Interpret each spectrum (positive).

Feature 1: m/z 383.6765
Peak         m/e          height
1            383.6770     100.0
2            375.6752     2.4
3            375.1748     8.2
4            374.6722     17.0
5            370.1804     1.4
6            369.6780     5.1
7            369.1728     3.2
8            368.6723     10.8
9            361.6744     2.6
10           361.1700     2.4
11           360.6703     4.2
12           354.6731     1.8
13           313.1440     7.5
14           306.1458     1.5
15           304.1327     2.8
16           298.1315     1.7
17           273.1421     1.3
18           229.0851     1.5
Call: No confident match or formula. RT = 3.9 min

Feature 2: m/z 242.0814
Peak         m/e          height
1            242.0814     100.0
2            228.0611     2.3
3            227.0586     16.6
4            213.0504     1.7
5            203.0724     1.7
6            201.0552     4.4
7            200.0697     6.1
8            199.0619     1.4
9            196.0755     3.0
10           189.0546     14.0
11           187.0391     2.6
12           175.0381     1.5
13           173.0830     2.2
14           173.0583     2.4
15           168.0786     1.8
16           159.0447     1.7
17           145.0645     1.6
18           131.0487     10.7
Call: Assigned ions: 189.0546 C11H9O3+, 131.0487 C9H7O+. Likely formula C14H11NO3 ([M+H]+, ion C14H12NO3+). RT = 4.2 min

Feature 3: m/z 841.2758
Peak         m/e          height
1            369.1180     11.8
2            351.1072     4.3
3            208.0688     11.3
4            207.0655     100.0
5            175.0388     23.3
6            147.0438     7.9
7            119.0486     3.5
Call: Main product ions: 369.1180 C17H21O9+, 351.1072 C17H19O8+, 207.0655 C11H11O4+, 175.0388 C10H7O3+, 147.0438 C9H7O2+. The ion is C38H49O21+. Class: Cinnamic acids and derivatives. RT = 2.8 min

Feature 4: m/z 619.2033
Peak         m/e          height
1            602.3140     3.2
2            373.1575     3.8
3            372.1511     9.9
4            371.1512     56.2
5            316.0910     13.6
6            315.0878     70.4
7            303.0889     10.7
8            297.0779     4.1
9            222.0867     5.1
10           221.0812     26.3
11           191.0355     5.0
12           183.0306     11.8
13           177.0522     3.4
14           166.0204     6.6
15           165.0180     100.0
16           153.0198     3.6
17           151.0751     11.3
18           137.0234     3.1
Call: Peaks explained: 315.0878 C17H15O6+, 165.0180 C8H5O4+. Likely formula C30H34O14 ([M+H]+, ion C30H35O14+). Class: Flavonoids. RT = 4.3 min

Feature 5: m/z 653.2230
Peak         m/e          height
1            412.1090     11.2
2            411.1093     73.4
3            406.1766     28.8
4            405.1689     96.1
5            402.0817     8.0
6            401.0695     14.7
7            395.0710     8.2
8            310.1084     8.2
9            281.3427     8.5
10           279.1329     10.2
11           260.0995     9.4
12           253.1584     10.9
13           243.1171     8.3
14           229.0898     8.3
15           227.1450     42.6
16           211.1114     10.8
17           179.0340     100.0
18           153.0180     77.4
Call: Unassigned. RT = 5.4 min

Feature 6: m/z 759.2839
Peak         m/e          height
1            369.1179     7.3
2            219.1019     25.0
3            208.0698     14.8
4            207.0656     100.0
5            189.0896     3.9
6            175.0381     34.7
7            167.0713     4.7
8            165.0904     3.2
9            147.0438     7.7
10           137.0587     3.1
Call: Main product ions: 207.0656 C11H11O4+, 175.0381 C10H7O3+. The ion is C38H47O16+. Class: Lignan glycosides. RT = 3.8 min

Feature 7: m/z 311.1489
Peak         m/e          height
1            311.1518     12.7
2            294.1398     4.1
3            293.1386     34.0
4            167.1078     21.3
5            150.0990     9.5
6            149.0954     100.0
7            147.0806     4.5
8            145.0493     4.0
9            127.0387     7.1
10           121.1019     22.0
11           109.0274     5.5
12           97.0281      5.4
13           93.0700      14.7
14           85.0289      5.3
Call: Assigned ions: 293.1386 C16H21O5+, 149.0954 C10H13O+, 127.0387 C6H7O3+, 121.1019 C9H13+, 97.0281 C5H5O2+, 93.0700 C7H9+. The ion is C16H23O6+. RT = 3.1 min

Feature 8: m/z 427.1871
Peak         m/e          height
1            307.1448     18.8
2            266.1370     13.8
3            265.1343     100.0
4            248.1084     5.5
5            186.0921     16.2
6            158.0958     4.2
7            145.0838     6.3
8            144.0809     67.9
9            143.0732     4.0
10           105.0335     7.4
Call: Assigned ions: 265.1343 C17H17N2O+, 144.0809 C10H10N+. Likely formula C23H26N2O6 ([M+H]+, ion C23H27N2O6+). RT = 3.1 min.
Chance of each structure for C23H26N2O6 [M+H]+: O=C(NCCc1cn(C2OC(CO)C(O)C(O)C2O)c2ccccc12)c1ccccc1 (in silico): 23%; something else: 77%

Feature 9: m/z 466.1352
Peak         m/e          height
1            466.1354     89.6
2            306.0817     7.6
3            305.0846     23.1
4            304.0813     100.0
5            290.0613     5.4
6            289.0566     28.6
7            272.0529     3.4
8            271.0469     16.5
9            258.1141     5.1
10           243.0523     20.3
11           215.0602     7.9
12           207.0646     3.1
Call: Fragments: 306.0817 C11H16NO9+, 304.0813 C15H14NO6+, 289.0566 C11H13O9+. Likely formula C21H23NO11 ([M+H]+, ion C21H24NO11+). Class: Quinolines and derivatives. RT = 3.2 min

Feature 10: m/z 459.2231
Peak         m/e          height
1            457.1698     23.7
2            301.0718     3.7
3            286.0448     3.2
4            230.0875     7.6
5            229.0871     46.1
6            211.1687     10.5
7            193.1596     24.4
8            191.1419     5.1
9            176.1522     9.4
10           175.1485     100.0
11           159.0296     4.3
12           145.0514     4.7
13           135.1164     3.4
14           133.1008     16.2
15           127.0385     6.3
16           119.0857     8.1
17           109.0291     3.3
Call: Fragment formulas: 193.1596 C13H21O+, 175.1485 C13H19+, 133.1008 C10H13+. Likely formula C22H34O10 ([M+H]+, ion C22H35O10+). RT = 2.8 min

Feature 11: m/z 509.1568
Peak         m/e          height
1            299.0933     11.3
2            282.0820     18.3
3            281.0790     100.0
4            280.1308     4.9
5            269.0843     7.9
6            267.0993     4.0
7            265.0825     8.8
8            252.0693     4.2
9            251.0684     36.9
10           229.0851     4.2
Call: No confident match or formula. RT = 5.1 min

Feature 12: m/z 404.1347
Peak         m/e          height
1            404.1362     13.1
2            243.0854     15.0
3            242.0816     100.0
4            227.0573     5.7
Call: Likely formula C20H21NO8 ([M+H]+, ion C20H22NO8+). Class: Quinolines and derivatives. RT = 3.1 min.
Chance of each structure for C20H21NO8 [M+H]+: Cn1c2ccccc2c(=O)c2c(O)cc(OC3OC(CO)C(O)C(O)C3O)cc21 (in silico): 15%; CC1OC2=CC(=O)C=CC2=Nc2ccc(OC3OC(CO)C(O)C(O)C3O)cc21: 8%; something else: 77%

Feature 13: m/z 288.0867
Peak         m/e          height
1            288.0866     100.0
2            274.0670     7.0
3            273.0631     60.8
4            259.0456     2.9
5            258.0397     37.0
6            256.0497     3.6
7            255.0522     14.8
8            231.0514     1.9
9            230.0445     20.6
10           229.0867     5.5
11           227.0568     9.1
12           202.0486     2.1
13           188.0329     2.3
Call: Assigned ions: 258.0397 C13H8NO5+, 230.0445 C12H8NO4+, 229.0867 C14H13O3+. The ion is C15H14NO5+. RT = 4.0 min

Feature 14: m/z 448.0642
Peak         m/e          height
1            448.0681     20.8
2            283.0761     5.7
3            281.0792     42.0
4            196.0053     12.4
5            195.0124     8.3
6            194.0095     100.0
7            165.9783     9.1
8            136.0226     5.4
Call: Not annotated. RT = 5.1 min

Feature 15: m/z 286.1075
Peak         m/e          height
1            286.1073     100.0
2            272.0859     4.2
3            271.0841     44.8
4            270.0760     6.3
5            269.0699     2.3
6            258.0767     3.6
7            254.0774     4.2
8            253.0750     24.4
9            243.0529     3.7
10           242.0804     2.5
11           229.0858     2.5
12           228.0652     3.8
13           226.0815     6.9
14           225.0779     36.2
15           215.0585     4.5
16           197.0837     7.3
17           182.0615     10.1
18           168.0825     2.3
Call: Assigned ions: 270.0760 C15H12NO4+, 228.0652 C13H10NO3+. Likely formula C16H15NO4 ([M+H]+, ion C16H16NO4+). RT = 4.9 min.
Chance of each structure for C16H15NO4 [M+H]+: Arborinine, COc1cc2c(c(O)c1OC)c(=O)c1ccccc1n2C: 12%; 2-hydroxy-1,3-dimethoxy-10-methylacridin-9-one, COc1cc2c(c(OC)c1O)c(=O)c1ccccc1n2C: 3%; something else: 85%

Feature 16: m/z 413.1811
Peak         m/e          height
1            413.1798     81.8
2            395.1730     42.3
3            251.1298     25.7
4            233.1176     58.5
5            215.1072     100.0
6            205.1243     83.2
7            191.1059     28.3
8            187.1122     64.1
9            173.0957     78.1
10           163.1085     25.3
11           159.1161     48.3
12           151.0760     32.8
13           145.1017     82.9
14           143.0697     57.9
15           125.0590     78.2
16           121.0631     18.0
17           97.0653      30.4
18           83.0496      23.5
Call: Fragment formulas: 215.1072 C14H15O2+, 173.0957 C12H13O+, 145.1017 C11H13+, 125.0590 C7H9O2+. The ion is C20H29O9+. RT = 3.5 min

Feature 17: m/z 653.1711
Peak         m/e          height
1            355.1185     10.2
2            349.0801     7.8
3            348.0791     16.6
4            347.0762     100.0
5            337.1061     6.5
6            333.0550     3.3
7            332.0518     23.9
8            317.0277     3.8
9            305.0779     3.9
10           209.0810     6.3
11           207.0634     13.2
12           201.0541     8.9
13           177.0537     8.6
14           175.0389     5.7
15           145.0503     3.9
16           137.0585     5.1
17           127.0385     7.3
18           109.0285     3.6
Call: Assigned ions: 355.1185 C20H19O6+, 347.0762 C17H15O8+, 201.0541 C12H9O3+, 177.0537 C10H9O3+. Likely formula C29H32O17 ([M+H]+, ion C29H33O17+). RT = 3.0 min.
Chance of each structure for C29H32O17 [M+H]+: COc1cc(-c2oc3c(OC)c(O)cc(O)c3c(=O)c2OC2OC(COC(=O)CC(C)(O)CC(=O)O)C(O)C(O)C2O)ccc1O: 29%; COc1cc(-c2oc3cc(O)c(OC)c(O)c3c(=O)c2OC2OC(COC(=O)CC(C)(O)CC(=O)O)C(O)C(O)C2O)ccc1O (in silico): 7%; something else: 64%

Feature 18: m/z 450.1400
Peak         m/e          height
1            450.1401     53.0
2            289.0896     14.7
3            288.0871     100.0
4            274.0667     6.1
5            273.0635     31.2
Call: Likely formula C21H23NO10 ([M+H]+, ion C21H24NO10+). RT = 3.4 min

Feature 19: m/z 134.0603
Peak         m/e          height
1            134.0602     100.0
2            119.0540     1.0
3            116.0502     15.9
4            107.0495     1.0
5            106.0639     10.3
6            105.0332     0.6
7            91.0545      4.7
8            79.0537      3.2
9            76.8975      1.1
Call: Fragment formulas: 116.0502 C8H6N+, 107.0495 C7H7O+, 91.0545 C7H7+, 79.0537 C6H7+. The ion is C8H8NO+. RT = 2.9 min

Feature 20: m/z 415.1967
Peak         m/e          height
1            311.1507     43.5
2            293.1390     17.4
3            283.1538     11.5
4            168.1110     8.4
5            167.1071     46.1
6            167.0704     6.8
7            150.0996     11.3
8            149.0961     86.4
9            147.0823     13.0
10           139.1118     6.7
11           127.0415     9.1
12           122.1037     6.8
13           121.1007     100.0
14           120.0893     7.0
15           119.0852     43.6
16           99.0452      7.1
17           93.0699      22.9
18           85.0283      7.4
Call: Fragments: 149.0961 C10H13O+, 121.1007 C9H13+. The ion is C20H31O9+. RT = 3.1 min

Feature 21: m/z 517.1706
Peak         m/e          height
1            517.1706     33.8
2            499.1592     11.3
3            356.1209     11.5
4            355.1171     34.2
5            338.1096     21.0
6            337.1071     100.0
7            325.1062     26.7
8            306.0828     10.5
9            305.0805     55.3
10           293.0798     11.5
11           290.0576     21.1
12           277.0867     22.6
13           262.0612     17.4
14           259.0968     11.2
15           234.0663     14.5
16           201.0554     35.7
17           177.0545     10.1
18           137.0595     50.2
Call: Main product ions: 337.1071 C20H17O5+, 305.0805 C19H13O4+. The ion is C26H29O11+. RT = 3.5 min

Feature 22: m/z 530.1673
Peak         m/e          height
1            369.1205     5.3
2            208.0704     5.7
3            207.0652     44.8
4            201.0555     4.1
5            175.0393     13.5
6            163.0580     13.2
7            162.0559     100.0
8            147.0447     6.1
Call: Fragments: 207.0652 C11H11O4+, 175.0393 C10H7O3+, 162.0559 C9H8NO2+, 147.0447 C9H7O2+. Likely formula C26H27NO11 ([M+H]+, ion C26H28NO11+). RT = 3.3 min

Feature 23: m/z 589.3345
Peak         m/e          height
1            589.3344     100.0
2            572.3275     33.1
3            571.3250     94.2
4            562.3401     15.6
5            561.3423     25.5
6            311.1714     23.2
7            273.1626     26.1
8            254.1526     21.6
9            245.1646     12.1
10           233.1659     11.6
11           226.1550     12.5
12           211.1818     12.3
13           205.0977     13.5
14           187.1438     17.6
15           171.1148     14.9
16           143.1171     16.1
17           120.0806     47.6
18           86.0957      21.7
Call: Main product ions: 571.3250 C29H43N6O6+, 561.3423 C28H45N6O6+, 273.1626 C21H21+, 120.0806 C8H10N+. Likely formula C29H44N6O7 ([M+H]+, ion C29H45N6O7+). Class: Carboxylic acids and derivatives. RT = 4.5 min

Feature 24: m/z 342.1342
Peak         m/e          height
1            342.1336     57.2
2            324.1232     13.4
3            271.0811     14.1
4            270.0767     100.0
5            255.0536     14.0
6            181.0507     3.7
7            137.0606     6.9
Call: Fragments: 324.1232 C19H18NO4+, 270.0767 C15H12NO4+, 137.0606 C8H9O2+. Likely formula C19H19NO5 ([M+H]+, ion C19H20NO5+). RT = 2.9 min

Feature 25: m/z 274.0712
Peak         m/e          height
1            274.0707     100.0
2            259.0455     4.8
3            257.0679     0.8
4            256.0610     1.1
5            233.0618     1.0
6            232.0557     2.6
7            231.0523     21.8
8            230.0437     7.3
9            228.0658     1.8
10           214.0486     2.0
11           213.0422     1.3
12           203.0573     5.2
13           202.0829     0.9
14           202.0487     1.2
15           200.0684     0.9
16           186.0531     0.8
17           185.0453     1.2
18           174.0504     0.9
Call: Main product ions: 256.0610 C14H10NO4+, 230.0437 C12H8NO4+, 228.0658 C13H10NO3+, 185.0453 C8H9O5+. Likely formula C14H11NO5 ([M+H]+, ion C14H12NO5+). RT = 3.5 min

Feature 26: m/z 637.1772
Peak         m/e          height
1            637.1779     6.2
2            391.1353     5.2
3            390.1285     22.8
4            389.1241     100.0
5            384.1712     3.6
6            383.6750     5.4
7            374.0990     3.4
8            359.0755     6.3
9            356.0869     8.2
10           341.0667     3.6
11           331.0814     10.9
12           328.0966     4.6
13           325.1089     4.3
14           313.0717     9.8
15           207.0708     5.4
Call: Main product ions: 389.1241 C20H21O8+, 331.0814 C17H15O7+, 313.0717 C17H13O6+. Likely formula C29H32O16 ([M+H]+, ion C29H33O16+). RT = 3.9 min

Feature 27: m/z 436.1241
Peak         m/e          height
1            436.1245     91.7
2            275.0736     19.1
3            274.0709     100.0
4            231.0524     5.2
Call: Likely formula C20H21NO10 ([M+H]+, ion C20H22NO10+). RT = 3.4 min

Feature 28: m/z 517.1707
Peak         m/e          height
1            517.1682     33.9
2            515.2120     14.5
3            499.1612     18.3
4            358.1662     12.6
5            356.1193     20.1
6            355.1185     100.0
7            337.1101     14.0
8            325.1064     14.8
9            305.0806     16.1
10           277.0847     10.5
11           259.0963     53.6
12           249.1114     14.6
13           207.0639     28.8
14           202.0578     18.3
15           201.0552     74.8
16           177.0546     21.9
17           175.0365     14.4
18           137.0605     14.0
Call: Assigned ions: 355.1185 C20H19O6+, 201.0552 C12H9O3+. The ion is C26H29O11+. RT = 2.6 min

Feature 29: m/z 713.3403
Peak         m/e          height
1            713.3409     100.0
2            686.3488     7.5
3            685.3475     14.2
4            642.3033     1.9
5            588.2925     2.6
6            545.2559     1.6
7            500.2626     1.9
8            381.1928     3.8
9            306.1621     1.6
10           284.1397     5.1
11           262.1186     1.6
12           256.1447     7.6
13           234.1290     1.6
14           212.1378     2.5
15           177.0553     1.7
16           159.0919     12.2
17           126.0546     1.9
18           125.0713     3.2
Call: Main product ions: 685.3475 C36H45N8O6+, 159.0919 C10H11N2+. Likely formula C37H44N8O7 ([M+H]+, ion C37H45N8O7+). Class: Carboxylic acids and derivatives. RT = 4.0 min.
Chance of each structure for C37H44N8O7 [M+H]+: CC1NC(=O)CNC(=O)CNC(=O)C(Cc2ccccc2)NC(=O)C(Cc2c[nH]c3ccccc23)NC(=O)C2CCCN2C(=O)C2CCCN2C1=O (in silico): 21%; something else: 79%

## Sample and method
Organism: Citrus sinensis
MS platform: maXis 4G
Study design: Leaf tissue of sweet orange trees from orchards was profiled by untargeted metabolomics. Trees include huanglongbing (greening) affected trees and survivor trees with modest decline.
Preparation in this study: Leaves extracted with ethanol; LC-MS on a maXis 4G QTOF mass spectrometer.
Material: leaf
Method: maXis 4G LC-MS
Extract: ethanol
Study: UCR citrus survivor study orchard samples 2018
